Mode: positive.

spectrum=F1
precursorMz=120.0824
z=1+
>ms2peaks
77.0393 | 54 <C6H5+>
91.0571 | 195
93.0709 | 89 <C7H9+>
95.0513 | 97
103.0559 | 1000 <C8H7+>
104.0597 | 77
105.0462 | 189
120.0825 | 763 <precursor>
The ion is C8H10N+. Observed at 0.8 min.

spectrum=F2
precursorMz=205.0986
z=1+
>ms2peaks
85.0296 | 768 <C4H5O2+>
115.0565 | 198 <C9H7+>
117.0622 | 318
118.0666 | 1000 <C8H8N+>
132.0842 | 409
142.0670 | 260 <C10H8N+>
143.0722 | 514
144.0836 | 160 <C10H10N+>
146.0611 | 505 <C9H8NO+>
188.0715 | 322 <C11H10NO2+>
Ion C11H13N2O2+, likely [M+H]+ of C11H12N2O2; structure open. Observed at 0.7 min.
Structure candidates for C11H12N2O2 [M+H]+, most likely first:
Tryptophan, NC(Cc1c[nH]c2ccccc12)C(=O)O, p=0.35
not listed, p=0.65

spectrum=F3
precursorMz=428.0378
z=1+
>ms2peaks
95.0555 | 70
97.0301 | 103 <C5H5O2+>
124.0480 | 67
136.0643 | 1000
137.0487 | 166
167.0215 | 67
198.9758 | 83
209.0323 | 70
328.0791 | 75
408.1135 | 85
Adenosine 5'-diphosphate, Nc1ncnc2c1ncn2C1OC(COP(=O)(O)OP(=O)(O)O)C(O)C1O or a close isomer (C10H15N5O10P2, [M+H]+). Observed at 1.1 min.
Structure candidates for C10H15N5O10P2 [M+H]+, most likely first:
Adenosine 5'-diphosphate, Nc1ncnc2c1ncn2C1OC(COP(=O)(O)OP(=O)(O)O)C(O)C1O, p=0.44
Adenosine 3',5'-diphosphate, Nc1ncnc2c1ncn2C1OC(COP(=O)(O)O)C(OP(=O)(O)O)C1O, p=0.08
not listed, p=0.48

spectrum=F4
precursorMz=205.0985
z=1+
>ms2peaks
115.0550 | 283 <C9H7+>
117.0602 | 177
118.0662 | 1000 <C8H8N+>
130.0678 | 170 <C9H8N+>
132.0811 | 274 <C9H10N+>
142.0688 | 182
143.0753 | 310
144.0831 | 282 <C10H10N+>
146.0609 | 490 <C9H8NO+>
188.0712 | 219 <C11H10NO2+>
Level 3: C11H12N2O2 | [M+H]+ | Tryptophan or isomer | NC(Cc1c[nH]c2ccccc12)C(=O)O. Observed at 1.3 min.

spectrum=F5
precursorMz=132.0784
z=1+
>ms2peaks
86.0983 | 83
87.0427 | 83
87.0793 | 87
90.0574 | 787 <C3H8NO2+>
91.0627 | 97
94.0661 | 78
101.0238 | 119
119.0028 | 90
130.0635 | 99
132.0787 | 1000 <precursor>
Ion C4H10N3O2+, likely [M+H]+ of C4H9N3O2; structure open. Observed at 1.4 min.
Structure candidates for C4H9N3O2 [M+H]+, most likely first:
Creatine, CN(CC(=O)O)C(=N)N, p=0.33
2-carbamimidamidopropanoic acid, CC(NC(=N)N)C(=O)O, p=0.03
not listed, p=0.64

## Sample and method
Organism: Mus musculus
Mass spectrometer: maXis
Sample: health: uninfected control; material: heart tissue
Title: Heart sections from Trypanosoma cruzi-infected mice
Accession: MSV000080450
